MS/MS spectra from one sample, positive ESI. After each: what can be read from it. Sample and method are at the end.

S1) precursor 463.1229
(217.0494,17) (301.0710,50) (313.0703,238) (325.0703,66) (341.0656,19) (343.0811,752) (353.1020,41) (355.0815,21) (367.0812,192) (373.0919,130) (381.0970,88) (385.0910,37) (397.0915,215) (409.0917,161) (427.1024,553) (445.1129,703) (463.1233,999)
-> The ion is C22H23O11+. RT 6.5 min.
Annotated peaks: 463.1233 = C22H23O11+ (precursor) | 445.1129 = C22H21O10+ loss of H2O | 427.1024 = C22H19O9+ loss of 2 H2O | 409.0917 = C22H17O8+ loss of 3 H2O | 397.0915 = C21H17O8+ loss of CH6O3 | 385.0910 = C20H17O8+ loss of C2H6O3 | 381.0970 = C21H17O7+ loss of CH6O4 | 373.0919 = C19H17O8+ loss of C3H6O3 | 367.0812 = C20H15O7+ loss of C2H8O4 | 353.1020 = C20H17O6+ loss of C2H6O5 | 343.0811 = C18H15O7+ loss of C4H8O4 | 325.0703 = C18H13O6+ loss of C4H10O5 | 313.0703 = C17H13O6+ loss of C5H10O5 | 301.0710 = C16H13O6+ loss of C6H10O5

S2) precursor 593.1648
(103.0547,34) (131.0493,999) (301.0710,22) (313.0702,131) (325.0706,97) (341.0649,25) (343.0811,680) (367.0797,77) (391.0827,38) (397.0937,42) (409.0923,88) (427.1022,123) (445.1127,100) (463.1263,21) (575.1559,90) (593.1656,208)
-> C31H29O12+; most likely C31H28O12 as [M+H]+. No structure assigned. RT 6.6 min.
Annotated peaks: 593.1656 = C31H29O12+ (precursor) | 575.1559 = C31H27O11+ loss of H2O | 445.1127 = C22H21O10+ loss of C9H8O2 | 427.1022 = C22H19O9+ loss of C9H10O3 | 409.0923 = C22H17O8+ loss of C9H12O4 | 397.0937 = C21H17O8+ loss of C10H12O4 | 367.0797 = C20H15O7+ | 343.0811 = C18H15O7+ | 325.0706 = C18H13O6+ | 313.0702 = C17H13O6+ | 131.0493 = C9H7O+

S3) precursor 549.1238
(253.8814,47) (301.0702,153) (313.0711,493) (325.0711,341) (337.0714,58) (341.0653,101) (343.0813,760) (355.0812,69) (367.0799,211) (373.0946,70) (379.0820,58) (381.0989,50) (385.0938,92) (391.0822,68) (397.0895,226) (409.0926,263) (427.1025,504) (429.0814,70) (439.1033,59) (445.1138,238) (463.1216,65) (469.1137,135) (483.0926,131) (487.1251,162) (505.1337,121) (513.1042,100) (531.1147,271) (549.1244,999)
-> C25H25O14+; most likely C25H24O14 as [M+H]+. No structure assigned. Likely class: Flavonoids. RT 6.6 min.
Annotated peaks: 549.1244 = C25H25O14+ (precursor) | 531.1147 = C25H23O13+ loss of H2O | 513.1042 = C25H21O12+ loss of 2 H2O | 505.1337 = C24H25O12+ loss of CO2 | 487.1251 = C24H23O11+ loss of CH2O3 | 483.0926 = C24H19O11+ loss of CH6O3 | 469.1137 = C24H21O10+ loss of CH4O4 | 463.1216 = C22H23O11+ loss of C3H2O3 | 445.1138 = C22H21O10+ loss of C3H4O4 | 439.1033 = C23H19O9+ loss of C2H6O5 | 429.0814 = C21H17O10+ loss of C4H8O4 | 427.1025 = C22H19O9+ loss of C3H6O5 | 409.0926 = C22H17O8+ loss of C3H8O6 | 391.0822 = C22H15O7+ loss of C3H10O7 | 379.0820 = C21H15O7+ loss of C4H10O7 | 367.0799 = C20H15O7+ loss of C5H10O7 | 355.0812 = C19H15O7+ loss of C6H10O7 | 343.0813 = C18H15O7+ | 341.0653 = C18H13O7+ | 337.0714 = C19H13O6+ | 325.0711 = C18H13O6+ | 313.0711 = C17H13O6+ | 301.0702 = C16H13O6+

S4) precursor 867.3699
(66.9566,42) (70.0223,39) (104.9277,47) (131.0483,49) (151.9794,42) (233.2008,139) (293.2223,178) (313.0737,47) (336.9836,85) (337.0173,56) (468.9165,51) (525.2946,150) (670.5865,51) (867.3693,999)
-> Unknown. RT 6.6 min.

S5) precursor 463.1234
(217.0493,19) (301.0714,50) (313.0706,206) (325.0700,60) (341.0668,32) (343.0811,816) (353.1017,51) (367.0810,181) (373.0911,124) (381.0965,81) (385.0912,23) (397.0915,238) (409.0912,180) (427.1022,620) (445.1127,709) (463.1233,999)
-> The ion is C22H23O11+. Likely class: Flavonoids. RT 6.6 min.
Annotated peaks: 463.1233 = C22H23O11+ (precursor) | 445.1127 = C22H21O10+ loss of H2O | 427.1022 = C22H19O9+ loss of 2 H2O | 409.0912 = C22H17O8+ loss of 3 H2O | 397.0915 = C21H17O8+ loss of CH6O3 | 381.0965 = C21H17O7+ loss of CH6O4 | 373.0911 = C19H17O8+ loss of C3H6O3 | 367.0810 = C20H15O7+ loss of C2H8O4 | 353.1017 = C20H17O6+ loss of C2H6O5 | 343.0811 = C18H15O7+ loss of C4H8O4 | 325.0700 = C18H13O6+ loss of C4H10O5 | 313.0706 = C17H13O6+ loss of C5H10O5 | 301.0714 = C16H13O6+ loss of C6H10O5

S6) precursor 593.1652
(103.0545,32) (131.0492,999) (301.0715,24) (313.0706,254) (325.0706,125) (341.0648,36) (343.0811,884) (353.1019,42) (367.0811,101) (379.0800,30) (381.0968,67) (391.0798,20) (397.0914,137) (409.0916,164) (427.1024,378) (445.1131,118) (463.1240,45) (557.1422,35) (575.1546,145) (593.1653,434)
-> C31H29O12+; most likely C31H28O12 as [M+H]+. No structure assigned. RT 6.6 min.
Annotated peaks: 593.1653 = C31H29O12+ (precursor) | 575.1546 = C31H27O11+ loss of H2O | 463.1240 = C22H23O11+ loss of C9H6O | 445.1131 = C22H21O10+ loss of C9H8O2 | 427.1024 = C22H19O9+ loss of C9H10O3 | 409.0916 = C22H17O8+ loss of C9H12O4 | 397.0914 = C21H17O8+ loss of C10H12O4 | 381.0968 = C21H17O7+ | 367.0811 = C20H15O7+ | 353.1019 = C20H17O6+ | 343.0811 = C18H15O7+ | 325.0706 = C18H13O6+ | 313.0706 = C17H13O6+ | 131.0492 = C9H7O+

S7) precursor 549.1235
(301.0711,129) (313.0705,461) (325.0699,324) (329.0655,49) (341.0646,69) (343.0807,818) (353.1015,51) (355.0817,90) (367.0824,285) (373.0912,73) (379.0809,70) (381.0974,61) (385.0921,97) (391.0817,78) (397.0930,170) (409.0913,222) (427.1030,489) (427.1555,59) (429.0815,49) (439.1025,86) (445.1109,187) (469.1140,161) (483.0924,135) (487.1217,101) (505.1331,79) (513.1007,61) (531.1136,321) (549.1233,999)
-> C25H25O14+; most likely C25H24O14 as [M+H]+. No structure assigned. RT 6.6 min.
Annotated peaks: 549.1233 = C25H25O14+ (precursor) | 531.1136 = C25H23O13+ loss of H2O | 513.1007 = C25H21O12+ loss of 2 H2O | 505.1331 = C24H25O12+ loss of CO2 | 487.1217 = C24H23O11+ loss of CH2O3 | 483.0924 = C24H19O11+ loss of CH6O3 | 469.1140 = C24H21O10+ loss of CH4O4 | 445.1109 = C22H21O10+ loss of C3H4O4 | 439.1025 = C23H19O9+ loss of C2H6O5 | 429.0815 = C21H17O10+ loss of C4H8O4 | 427.1030 = C22H19O9+ loss of C3H6O5 | 409.0913 = C22H17O8+ loss of C3H8O6 | 397.0930 = C21H17O8+ loss of C4H8O6 | 391.0817 = C22H15O7+ loss of C3H10O7 | 385.0921 = C20H17O8+ loss of C5H8O6 | 381.0974 = C21H17O7+ loss of C4H8O7 | 379.0809 = C21H15O7+ loss of C4H10O7 | 373.0912 = C19H17O8+ loss of C6H8O6 | 367.0824 = C20H15O7+ loss of C5H10O7 | 355.0817 = C19H15O7+ loss of C6H10O7 | 353.1015 = C20H17O6+ loss of C5H8O8 | 343.0807 = C18H15O7+ | 341.0646 = C18H13O7+ | 329.0655 = C17H13O7+ | 325.0699 = C18H13O6+ | 313.0705 = C17H13O6+ | 301.0711 = C16H13O6+

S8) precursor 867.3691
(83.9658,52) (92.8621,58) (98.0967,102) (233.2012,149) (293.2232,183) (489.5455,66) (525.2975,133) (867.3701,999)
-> Not annotated. RT 6.6 min.

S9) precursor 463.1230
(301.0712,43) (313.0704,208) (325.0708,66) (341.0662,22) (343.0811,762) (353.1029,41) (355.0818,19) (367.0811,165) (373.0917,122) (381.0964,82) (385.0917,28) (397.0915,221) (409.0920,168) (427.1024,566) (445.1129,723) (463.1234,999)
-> The ion is C22H23O11+. RT 6.6 min.
Annotated peaks: 463.1234 = C22H23O11+ (precursor) | 445.1129 = C22H21O10+ loss of H2O | 427.1024 = C22H19O9+ loss of 2 H2O | 409.0920 = C22H17O8+ loss of 3 H2O | 397.0915 = C21H17O8+ loss of CH6O3 | 381.0964 = C21H17O7+ loss of CH6O4 | 373.0917 = C19H17O8+ loss of C3H6O3 | 367.0811 = C20H15O7+ loss of C2H8O4 | 353.1029 = C20H17O6+ loss of C2H6O5 | 343.0811 = C18H15O7+ loss of C4H8O4 | 325.0708 = C18H13O6+ loss of C4H10O5 | 313.0704 = C17H13O6+ loss of C5H10O5 | 301.0712 = C16H13O6+ loss of C6H10O5

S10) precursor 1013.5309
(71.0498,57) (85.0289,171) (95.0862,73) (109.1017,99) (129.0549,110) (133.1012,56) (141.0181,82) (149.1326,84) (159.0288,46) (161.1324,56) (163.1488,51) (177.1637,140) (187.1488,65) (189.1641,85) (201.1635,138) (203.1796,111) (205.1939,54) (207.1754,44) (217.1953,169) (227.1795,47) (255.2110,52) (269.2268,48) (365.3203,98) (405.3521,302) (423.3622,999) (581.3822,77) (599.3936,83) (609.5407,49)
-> The ion is C51H81O20+. RT 6.6 min.
Annotated peaks: 609.5407 = C45H69+ | 599.3936 = C36H55O7+ | 581.3822 = C36H53O6+ | 423.3622 = C30H47O+ | 405.3521 = C30H45+ | 365.3203 = C27H41+ | 269.2268 = C20H29+ | 255.2110 = C19H27+ | 227.1795 = C17H23+ | 217.1953 = C16H25+ | 203.1796 = C15H23+ | 201.1635 = C15H21+ | 189.1641 = C14H21+ | 187.1488 = C14H19+ | 177.1637 = C13H21+ | 163.1488 = C12H19+ | 161.1324 = C12H17+ | 159.0288 = C6H7O5+ | 149.1326 = C11H17+ | 141.0181 = C6H5O4+ | 133.1012 = C10H13+ | 129.0549 = C6H9O3+ | 109.1017 = C8H13+ | 95.0862 = C7H11+ | 85.0289 = C4H5O2+ | 71.0498 = C4H7O+
Chance of each structure for C51H80O20 [M+H]+: 19% CC1OC(OC2C(OC3C(OC4CCC5(C)C(CCC6(C)C5CC=C5C7CC(C)(C)CC(OC=CC(=O)O)C7(C)CCC56C)C4(C)CO)OC(C(=O)O)C(O)C3O)OC(CO)C(O)C2O)C(O)C(O)C1O | 81% not listed

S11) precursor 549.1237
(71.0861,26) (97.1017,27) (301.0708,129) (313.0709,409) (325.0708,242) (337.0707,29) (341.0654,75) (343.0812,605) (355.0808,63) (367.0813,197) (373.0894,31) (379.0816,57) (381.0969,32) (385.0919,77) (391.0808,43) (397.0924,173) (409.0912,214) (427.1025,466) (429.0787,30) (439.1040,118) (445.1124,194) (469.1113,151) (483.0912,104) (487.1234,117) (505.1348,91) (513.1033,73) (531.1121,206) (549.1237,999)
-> C25H25O14+; most likely C25H24O14 as [M+H]+. No structure assigned. RT 6.6 min.
Annotated peaks: 549.1237 = C25H25O14+ (precursor) | 531.1121 = C25H23O13+ loss of H2O | 513.1033 = C25H21O12+ loss of 2 H2O | 505.1348 = C24H25O12+ loss of CO2 | 487.1234 = C24H23O11+ loss of CH2O3 | 483.0912 = C24H19O11+ loss of CH6O3 | 469.1113 = C24H21O10+ loss of CH4O4 | 445.1124 = C22H21O10+ loss of C3H4O4 | 439.1040 = C23H19O9+ loss of C2H6O5 | 427.1025 = C22H19O9+ loss of C3H6O5 | 409.0912 = C22H17O8+ loss of C3H8O6 | 397.0924 = C21H17O8+ loss of C4H8O6 | 391.0808 = C22H15O7+ loss of C3H10O7 | 385.0919 = C20H17O8+ loss of C5H8O6 | 381.0969 = C21H17O7+ loss of C4H8O7 | 379.0816 = C21H15O7+ loss of C4H10O7 | 367.0813 = C20H15O7+ loss of C5H10O7 | 355.0808 = C19H15O7+ loss of C6H10O7 | 343.0812 = C18H15O7+ | 341.0654 = C18H13O7+ | 337.0707 = C19H13O6+ | 325.0708 = C18H13O6+ | 313.0709 = C17H13O6+ | 301.0708 = C16H13O6+ | 97.1017 = C7H13+ | 71.0861 = C5H11+

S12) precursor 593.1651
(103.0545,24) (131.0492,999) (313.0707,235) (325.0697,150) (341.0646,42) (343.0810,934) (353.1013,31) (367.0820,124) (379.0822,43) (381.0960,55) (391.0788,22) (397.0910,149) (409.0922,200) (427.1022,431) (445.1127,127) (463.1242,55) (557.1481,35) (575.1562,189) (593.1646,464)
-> The ion is C31H29O12+. RT 6.6 min.
Annotated peaks: 593.1646 = C31H29O12+ (precursor) | 575.1562 = C31H27O11+ loss of H2O | 463.1242 = C22H23O11+ loss of C9H6O | 445.1127 = C22H21O10+ loss of C9H8O2 | 427.1022 = C22H19O9+ loss of C9H10O3 | 409.0922 = C22H17O8+ loss of C9H12O4 | 397.0910 = C21H17O8+ loss of C10H12O4 | 381.0960 = C21H17O7+ | 379.0822 = C21H15O7+ | 367.0820 = C20H15O7+ | 343.0810 = C18H15O7+ | 341.0646 = C18H13O7+ | 325.0697 = C18H13O6+ | 313.0707 = C17H13O6+ | 131.0492 = C9H7O+

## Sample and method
Sample origin: Cytisus scoparius
MS platform: Orbitrap Fusion
Sample: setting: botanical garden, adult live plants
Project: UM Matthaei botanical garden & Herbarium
